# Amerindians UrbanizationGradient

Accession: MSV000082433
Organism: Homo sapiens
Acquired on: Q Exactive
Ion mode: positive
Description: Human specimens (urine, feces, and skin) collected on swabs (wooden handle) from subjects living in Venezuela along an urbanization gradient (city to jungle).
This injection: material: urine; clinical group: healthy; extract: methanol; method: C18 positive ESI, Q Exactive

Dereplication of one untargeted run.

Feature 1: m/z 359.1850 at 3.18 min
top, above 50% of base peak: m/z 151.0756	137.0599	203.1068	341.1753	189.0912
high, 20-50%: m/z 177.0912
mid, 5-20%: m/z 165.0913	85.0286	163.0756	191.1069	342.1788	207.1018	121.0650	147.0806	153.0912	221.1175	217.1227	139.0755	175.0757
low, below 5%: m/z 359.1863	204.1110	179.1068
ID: Composition C21H27O5+; not identified further. (p = 1.00).
Annotated peaks: 85.0286 = C4H5O2+; 121.0650 = C8H9O+; 137.0599 = C8H9O2+; 139.0755 = C8H11O2+; 147.0806 = C10H11O+; 151.0756 = C9H11O2+; 153.0912 = C9H13O2+; 163.0756 = C10H11O2+ (C11H16O3 lost); 165.0913 = C10H13O2+ (C11H14O3 lost); 175.0757 = C11H11O2+ (C10H16O3 lost); 177.0912 = C11H13O2+ (C10H14O3 lost); 179.1068 = C11H15O2+ (C10H12O3 lost); 189.0912 = C12H13O2+ (C9H14O3 lost); 191.1069 = C12H15O2+ (C9H12O3 lost); 203.1068 = C13H15O2+ (C8H12O3 lost); 207.1018 = C12H15O3+ (C9H12O2 lost); 217.1227 = C14H17O2+ (C7H10O3 lost); 221.1175 = C13H17O3+ (C8H10O2 lost); 341.1753 = C21H25O4+ (H2O lost); 359.1863 = C21H27O5+ (precursor)

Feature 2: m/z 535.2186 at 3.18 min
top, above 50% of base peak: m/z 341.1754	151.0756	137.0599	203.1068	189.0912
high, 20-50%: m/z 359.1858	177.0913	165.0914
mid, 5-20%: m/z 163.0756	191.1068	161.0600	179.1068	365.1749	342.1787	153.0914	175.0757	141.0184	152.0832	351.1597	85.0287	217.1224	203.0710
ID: C27H35O11+; most likely C27H34O11 as [M+H]+. No structure assigned. (p = 0.94).
Annotated peaks: 85.0287 = C4H5O2+; 137.0599 = C8H9O2+; 141.0184 = C6H5O4+; 151.0756 = C9H11O2+; 153.0914 = C9H13O2+; 161.0600 = C10H9O2+; 163.0756 = C10H11O2+; 165.0914 = C10H13O2+; 175.0757 = C11H11O2+; 177.0913 = C11H13O2+; 179.1068 = C11H15O2+; 189.0912 = C12H13O2+; 191.1068 = C12H15O2+; 203.0710 = C12H11O3+; 203.1068 = C13H15O2+; 217.1224 = C14H17O2+; 341.1754 = C21H25O4+ (C6H10O7 lost); 351.1597 = C22H23O4+ (C5H12O7 lost); 359.1858 = C21H27O5+ (C6H8O6 lost); 365.1749 = C23H25O4+ (C4H10O7 lost)

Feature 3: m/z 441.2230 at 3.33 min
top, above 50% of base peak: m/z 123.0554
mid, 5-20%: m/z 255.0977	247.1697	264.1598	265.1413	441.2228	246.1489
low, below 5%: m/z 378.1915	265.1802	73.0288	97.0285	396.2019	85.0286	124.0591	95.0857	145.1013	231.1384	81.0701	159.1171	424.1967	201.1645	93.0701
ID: Composition C21H33N2O8+; not identified further. (p = 0.93).
Annotated peaks: 123.0554 = C6H7N2O+; 246.1489 = C15H20NO2+ (C6H13NO6 lost); 247.1697 = C16H23O2+ (C5H10N2O6 lost); 255.0977 = C11H15N2O5+ (C10H18O3 lost); 264.1598 = C15H22NO3+ (C6H11NO5 lost); 265.1413 = C10H21N2O6+ (C11H12O2 lost); 441.2228 = C21H33N2O8+ (precursor)

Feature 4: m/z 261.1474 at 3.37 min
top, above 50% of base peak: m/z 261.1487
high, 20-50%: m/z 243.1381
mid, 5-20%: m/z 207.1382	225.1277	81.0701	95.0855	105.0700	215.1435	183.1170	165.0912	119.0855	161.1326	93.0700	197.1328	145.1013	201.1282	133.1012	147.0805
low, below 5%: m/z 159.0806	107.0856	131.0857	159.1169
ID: Best ion formula, uncertain: C16H21O3+. (p = 0.80).
Annotated peaks: 81.0701 = C6H9+ (C10H12O3 lost); 93.0700 = C7H9+ (C9H12O3 lost); 95.0855 = C7H11+ (C9H10O3 lost); 105.0700 = C8H9+ (C8H12O3 lost); 107.0856 = C8H11+ (C8H10O3 lost); 119.0855 = C9H11+ (C7H10O3 lost); 131.0857 = C10H11+ (C6H10O3 lost); 133.1012 = C10H13+ (C6H8O3 lost); 145.1013 = C11H13+ (C5H8O3 lost); 147.0805 = C10H11O+ (C6H10O2 lost); 159.0806 = C11H11O+ (C5H10O2 lost); 159.1169 = C12H15+ (C4H6O3 lost); 161.1326 = C12H17+ (C4H4O3 lost); 165.0912 = C10H13O2+ (C6H8O lost); 183.1170 = C14H15+ (C2H6O3 lost); 197.1328 = C15H17+ (CH2O2 + H2O lost); 201.1282 = C14H17O+ (C2H4O2 lost); 207.1382 = C13H19O2+ (C3H2O lost); 215.1435 = C15H19O+ (CH2O2 lost); 225.1277 = C16H17O+ (2 H2O lost); 243.1381 = C16H19O2+ (H2O lost); 261.1487 = C16H21O3+ (precursor)

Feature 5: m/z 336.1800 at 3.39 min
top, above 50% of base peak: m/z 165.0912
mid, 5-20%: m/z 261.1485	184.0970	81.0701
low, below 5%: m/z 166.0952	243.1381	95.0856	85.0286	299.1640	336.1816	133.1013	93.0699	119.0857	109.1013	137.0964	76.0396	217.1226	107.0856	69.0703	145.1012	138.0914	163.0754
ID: C18H26NO5+; most likely C18H25NO5 as [M+H]+. No structure assigned. Likely class: Carboxylic acids and derivatives. (p = 0.96).
Annotated peaks: 81.0701 = C6H9+; 165.0912 = C10H13O2+ (C8H13NO3 lost); 184.0970 = C9H14NO3+ (C9H12O2 lost); 261.1485 = C16H21O3+ (C2H5NO2 lost); 336.1816 = C18H26NO5+ (precursor)
Ranked candidates for C18H25NO5 [M+H]+: alpha-CEHC glycine, Cc1c(C)c2c(c(C)c1O)CCC(C)(CCC(=O)NCC(=O)O)O2, p=0.47; not listed, p=0.53

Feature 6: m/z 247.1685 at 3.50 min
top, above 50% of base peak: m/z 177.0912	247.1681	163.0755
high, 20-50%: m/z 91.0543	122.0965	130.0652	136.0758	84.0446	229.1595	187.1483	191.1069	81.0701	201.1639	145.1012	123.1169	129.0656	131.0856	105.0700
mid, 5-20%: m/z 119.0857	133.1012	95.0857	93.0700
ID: Composition C16H23O2+; not identified further. (p = 0.98).
Annotated peaks: 81.0701 = C6H9+ (C10H14O2 lost); 91.0543 = C7H7+ (C9H16O2 lost); 93.0700 = C7H9+ (C9H14O2 lost); 95.0857 = C7H11+ (C9H12O2 lost); 105.0700 = C8H9+ (C8H14O2 lost); 119.0857 = C9H11+ (C7H12O2 lost); 123.1169 = C9H15+ (C7H8O2 lost); 131.0856 = C10H11+ (C6H12O2 lost); 133.1012 = C10H13+ (C6H10O2 lost); 145.1012 = C11H13+ (C5H10O2 lost); 163.0755 = C10H11O2+ (C6H12 lost); 177.0912 = C11H13O2+ (C5H10 lost); 187.1483 = C14H19+ (C2H4O2 lost); 191.1069 = C12H15O2+ (C4H8 lost); 201.1639 = C15H21+ (CH2O2 lost); 229.1595 = C16H21O+ (H2O lost); 247.1681 = C16H23O2+ (precursor)

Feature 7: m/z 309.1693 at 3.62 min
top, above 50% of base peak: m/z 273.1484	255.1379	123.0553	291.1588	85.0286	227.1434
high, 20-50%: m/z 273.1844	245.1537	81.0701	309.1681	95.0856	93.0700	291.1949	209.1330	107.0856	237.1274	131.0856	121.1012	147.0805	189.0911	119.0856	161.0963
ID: Composition C17H25O5+; not identified further. (p = 0.94).
Annotated peaks: 81.0701 = C6H9+; 85.0286 = C4H5O2+; 93.0700 = C7H9+; 95.0856 = C7H11+; 107.0856 = C8H11+; 119.0856 = C9H11+ (C8H14O5 lost); 121.1012 = C9H13+ (C8H12O5 lost); 131.0856 = C10H11+ (C7H14O5 lost); 147.0805 = C10H11O+ (C7H14O4 lost); 161.0963 = C11H13O+ (C6H12O4 lost); 189.0911 = C12H13O2+ (C5H12O3 lost); 209.1330 = C16H17+ (CH8O5 lost); 227.1434 = C16H19O+ (CH6O4 lost); 237.1274 = C17H17O+ (H8O4 lost); 245.1537 = C16H21O2+ (CH2O2 + H2O lost); 255.1379 = C17H19O2+ (3 H2O lost); 273.1484 = C17H21O3+ (2 H2O lost); 291.1588 = C17H23O4+ (H2O lost); 309.1681 = C17H25O5+ (precursor)
Ranked candidates: C=CCC1C(=O)OC2OC3(C)CCC4C(C)CCC1C24OO3 as [M+H]+, p=0.06; CC1C(O)C(CC(=O)O)C(=O)C2(C)C3CC(C)(C)C3C(O)C12O as [M+H-H2O]+, p=0.04; not listed, p=0.90

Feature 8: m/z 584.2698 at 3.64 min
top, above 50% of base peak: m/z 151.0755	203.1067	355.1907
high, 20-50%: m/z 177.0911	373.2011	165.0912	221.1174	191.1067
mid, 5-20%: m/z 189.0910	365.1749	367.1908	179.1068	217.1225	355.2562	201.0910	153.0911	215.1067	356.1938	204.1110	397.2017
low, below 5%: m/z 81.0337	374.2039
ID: C28H42NO12+; most likely C28H38O12 as [M+NH4]+. No structure assigned. Likely class: Lignan glycosides. (p = 0.99).
Annotated peaks: 81.0337 = C5H5O+; 151.0755 = C9H11O2+; 153.0911 = C9H13O2+; 165.0912 = C10H13O2+; 177.0911 = C11H13O2+; 179.1068 = C11H15O2+; 189.0910 = C12H13O2+; 191.1067 = C12H15O2+; 201.0910 = C13H13O2+; 203.1067 = C13H15O2+; 215.1067 = C14H15O2+; 217.1225 = C14H17O2+; 221.1174 = C13H17O3+; 355.1907 = C22H27O4+; 373.2011 = C22H29O5+

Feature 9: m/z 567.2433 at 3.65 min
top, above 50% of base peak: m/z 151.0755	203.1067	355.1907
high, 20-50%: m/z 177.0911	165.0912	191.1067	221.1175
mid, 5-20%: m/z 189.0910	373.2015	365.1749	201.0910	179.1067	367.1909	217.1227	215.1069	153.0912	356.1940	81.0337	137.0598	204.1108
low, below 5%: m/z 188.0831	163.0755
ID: C28H39O12+; most likely C28H38O12 as [M+H]+. No structure assigned. (p = 0.99).
Annotated peaks: 81.0337 = C5H5O+; 137.0598 = C8H9O2+; 151.0755 = C9H11O2+; 153.0912 = C9H13O2+; 165.0912 = C10H13O2+; 177.0911 = C11H13O2+; 179.1067 = C11H15O2+; 189.0910 = C12H13O2+; 191.1067 = C12H15O2+; 201.0910 = C13H13O2+; 203.1067 = C13H15O2+; 215.1069 = C14H15O2+; 217.1227 = C14H17O2+; 221.1175 = C13H17O3+; 355.1907 = C22H27O4+; 367.1909 = C23H27O4+; 373.2015 = C22H29O5+ (C6H10O7 lost)

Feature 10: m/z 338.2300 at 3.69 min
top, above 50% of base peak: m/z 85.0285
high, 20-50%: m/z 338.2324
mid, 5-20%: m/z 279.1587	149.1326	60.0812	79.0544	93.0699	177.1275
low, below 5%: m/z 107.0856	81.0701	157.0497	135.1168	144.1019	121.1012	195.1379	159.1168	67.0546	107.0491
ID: Composition C19H32NO4+; not identified further. (p = 1.00).
Annotated peaks: 60.0812 = C3H10N+; 79.0544 = C6H7+; 85.0285 = C4H5O2+; 93.0699 = C7H9+; 107.0856 = C8H11+; 149.1326 = C11H17+ (C8H15NO4 lost); 177.1275 = C12H17O+ (C7H15NO3 lost); 279.1587 = C16H23O4+ (C3H9N lost); 338.2324 = C19H32NO4+ (precursor)

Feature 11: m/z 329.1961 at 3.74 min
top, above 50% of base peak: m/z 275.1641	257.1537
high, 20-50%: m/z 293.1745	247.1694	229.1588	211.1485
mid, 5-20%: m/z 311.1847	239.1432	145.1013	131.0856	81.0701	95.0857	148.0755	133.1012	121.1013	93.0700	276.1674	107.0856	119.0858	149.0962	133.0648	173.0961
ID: Best ion formula, uncertain: C17H29O6+. (p = 0.77).
Annotated peaks: 81.0701 = C6H9+; 93.0700 = C7H9+; 95.0857 = C7H11+; 107.0856 = C8H11+; 119.0858 = C9H11+; 121.1013 = C9H13+; 131.0856 = C10H11+ (C7H18O6 lost); 133.0648 = C9H9O+ (C8H20O5 lost); 133.1012 = C10H13+ (C7H16O6 lost); 145.1013 = C11H13+ (C6H16O6 lost); 149.0962 = C10H13O+ (C7H16O5 lost); 173.0961 = C12H13O+ (C5H16O5 lost); 211.1485 = C16H19+ (CH10O6 lost); 229.1588 = C16H21O+ (CH8O5 lost); 239.1432 = C17H19O+ (H10O5 lost); 247.1694 = C16H23O2+ (CH6O4 lost); 257.1537 = C17H21O2+ (H8O4 lost); 275.1641 = C17H23O3+ (3 H2O lost); 293.1745 = C17H25O4+ (2 H2O lost); 311.1847 = C17H27O5+ (H2O lost)

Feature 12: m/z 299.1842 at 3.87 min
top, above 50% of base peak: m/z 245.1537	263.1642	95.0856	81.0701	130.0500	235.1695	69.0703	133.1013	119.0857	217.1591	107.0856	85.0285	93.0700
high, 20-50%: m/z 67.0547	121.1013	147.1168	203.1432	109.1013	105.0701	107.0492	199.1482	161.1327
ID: Composition C16H27O5+; not identified further. (p = 1.00).
Annotated peaks: 67.0547 = C5H7+; 69.0703 = C5H9+; 81.0701 = C6H9+; 85.0285 = C4H5O2+; 93.0700 = C7H9+; 95.0856 = C7H11+; 105.0701 = C8H9+ (C8H18O5 lost); 107.0492 = C7H7O+ (C9H20O4 lost); 107.0856 = C8H11+ (C8H16O5 lost); 109.1013 = C8H13+ (C8H14O5 lost); 119.0857 = C9H11+ (C7H16O5 lost); 121.1013 = C9H13+ (C7H14O5 lost); 133.1013 = C10H13+ (C6H14O5 lost); 147.1168 = C11H15+ (C5H12O5 lost); 161.1327 = C12H17+ (C4H10O5 lost); 199.1482 = C15H19+ (CH8O5 lost); 203.1432 = C14H19O+ (C2H8O4 lost); 217.1591 = C15H21O+ (CH6O4 lost); 235.1695 = C15H23O2+ (CH2O2 + H2O lost); 245.1537 = C16H21O2+ (3 H2O lost); 263.1642 = C16H23O3+ (2 H2O lost)

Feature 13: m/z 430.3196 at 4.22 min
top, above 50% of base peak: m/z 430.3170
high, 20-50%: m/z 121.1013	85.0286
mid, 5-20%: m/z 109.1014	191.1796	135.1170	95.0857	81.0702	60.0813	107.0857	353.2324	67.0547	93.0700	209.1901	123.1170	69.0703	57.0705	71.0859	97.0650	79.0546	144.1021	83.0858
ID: C23H44NO6+; most likely C23H43NO6 as [M+H]+. No structure assigned. Likely class: Fatty Acyls. (p = 0.90).
Annotated peaks: 57.0705 = C4H9+; 60.0813 = C3H10N+; 67.0547 = C5H7+; 69.0703 = C5H9+; 71.0859 = C5H11+; 79.0546 = C6H7+; 81.0702 = C6H9+; 83.0858 = C6H11+; 85.0286 = C4H5O2+; 93.0700 = C7H9+; 95.0857 = C7H11+; 97.0650 = C6H9O+; 107.0857 = C8H11+; 109.1014 = C8H13+; 121.1013 = C9H13+; 123.1170 = C9H15+; 135.1170 = C10H15+; 144.1021 = C7H14NO2+; 191.1796 = C14H23+; 209.1901 = C14H25O+; 353.2324 = C20H33O5+ (C3H11NO lost); 430.3170 = C23H44NO6+ (precursor)

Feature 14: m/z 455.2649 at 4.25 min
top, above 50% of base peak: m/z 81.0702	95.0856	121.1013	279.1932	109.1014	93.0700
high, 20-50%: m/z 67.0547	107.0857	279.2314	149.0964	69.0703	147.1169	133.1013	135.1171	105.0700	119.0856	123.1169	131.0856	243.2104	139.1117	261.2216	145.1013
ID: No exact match. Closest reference: FA 18:2;O3 ([M+H-2H2O]+ 293.2111), shifted by +162.0528 (+C6H10O5). 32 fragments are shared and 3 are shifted. Ion formula C24H39O8+. Treat the relationship as a lead only.
Annotated peaks: 67.0547 = C5H7+; 69.0703 = C5H9+; 81.0702 = C6H9+; 93.0700 = C7H9+; 95.0856 = C7H11+; 105.0700 = C8H9+; 107.0857 = C8H11+; 109.1014 = C8H13+; 119.0856 = C9H11+; 121.1013 = C9H13+; 123.1169 = C9H15+; 131.0856 = C10H11+; 133.1013 = C10H13+; 135.1171 = C10H15+; 145.1013 = C11H13+; 147.1169 = C11H15+; 149.0964 = C10H13O+

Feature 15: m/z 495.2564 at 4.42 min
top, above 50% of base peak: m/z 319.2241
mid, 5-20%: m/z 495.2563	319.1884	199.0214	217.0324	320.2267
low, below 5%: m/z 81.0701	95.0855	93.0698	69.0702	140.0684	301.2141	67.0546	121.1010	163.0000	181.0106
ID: C24H40NaO9+; most likely C24H40O9 as [M+Na]+. No structure assigned. (p = 0.96).
Annotated peaks: 81.0701 = C6H9+; 95.0855 = C7H11+; 199.0214 = C6H8NaO6+; 217.0324 = C6H10NaO7+; 319.1884 = C17H28NaO4+ (C7H12O5 lost); 319.2241 = C18H32NaO3+ (C6H8O6 lost); 495.2563 = C24H40NaO9+ (precursor)

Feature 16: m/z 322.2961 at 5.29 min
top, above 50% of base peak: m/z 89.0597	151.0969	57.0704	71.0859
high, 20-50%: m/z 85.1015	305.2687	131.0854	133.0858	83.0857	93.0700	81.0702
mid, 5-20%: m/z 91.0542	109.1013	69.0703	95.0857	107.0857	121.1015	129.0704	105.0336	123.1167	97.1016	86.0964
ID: C17H40NO4+; most likely C17H36O4 as [M+NH4]+. No structure assigned. Likely class: Organooxygen compounds. (p = 0.96).
Annotated peaks: 57.0704 = C4H9+; 69.0703 = C5H9+; 71.0859 = C5H11+; 81.0702 = C6H9+; 83.0857 = C6H11+; 85.1015 = C6H13+; 91.0542 = C7H7+; 93.0700 = C7H9+; 95.0857 = C7H11+; 97.1016 = C7H13+; 107.0857 = C8H11+; 109.1013 = C8H13+; 121.1015 = C9H13+; 123.1167 = C9H15+ (C8H25NO4 lost); 151.0969 = C6H15O4+ (C11H25N lost); 305.2687 = C17H37O4+ (NH3 lost)
Ranked candidates for C17H36O4 [M+NH4]+: 2-[2-(2-undecoxyethoxy)ethoxy]ethanol, CCCCCCCCCCCOCCOCCOCCO, p=0.44; 2-[2-[2-(8-methyldecoxy)ethoxy]ethoxy]ethanol, CCC(C)CCCCCCCOCCOCCOCCO, p=0.04; not listed, p=0.52

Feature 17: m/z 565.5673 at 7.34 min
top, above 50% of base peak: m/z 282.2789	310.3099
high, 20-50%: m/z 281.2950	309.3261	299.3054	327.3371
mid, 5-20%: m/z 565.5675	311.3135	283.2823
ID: Composition C36H73N2O2+; not identified further. Likely class: Fatty Acyls. (p = 1.00).
Annotated peaks: 281.2950 = C18H37N2+; 282.2789 = C18H36NO+; 299.3054 = C18H39N2O+; 309.3261 = C20H41N2+; 310.3099 = C20H40NO+; 327.3371 = C20H43N2O+; 565.5675 = C36H73N2O2+ (precursor)

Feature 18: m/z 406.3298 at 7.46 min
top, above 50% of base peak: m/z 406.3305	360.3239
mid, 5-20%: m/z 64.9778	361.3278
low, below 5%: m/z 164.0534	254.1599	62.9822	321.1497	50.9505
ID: Composition C23H45NNaO3+; not identified further. This ion alone may not settle the call. (p = 0.91).
Annotated peaks: 360.3239 = C22H43NNaO+ (CH2O2 lost); 406.3305 = C23H45NNaO3+ (precursor)

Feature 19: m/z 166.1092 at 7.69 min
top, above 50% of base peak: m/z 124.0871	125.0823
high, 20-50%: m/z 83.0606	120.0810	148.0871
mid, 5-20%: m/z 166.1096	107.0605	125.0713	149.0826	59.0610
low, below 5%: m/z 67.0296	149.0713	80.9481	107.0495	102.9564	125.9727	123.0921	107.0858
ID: Composition C7H12N5+; not identified further. (p = 1.00).
Annotated peaks: 59.0610 = C2H7N2+ (C5H5N3 lost); 83.0606 = C4H7N2+ (C3H5N3 lost); 107.0605 = C6H7N2+ (CH5N3 lost); 124.0871 = C6H10N3+ (CH2N2 lost); 125.0823 = C5H9N4+ (C2H3N lost); 149.0826 = C7H9N4+ (NH3 lost); 166.1096 = C7H12N5+ (precursor)
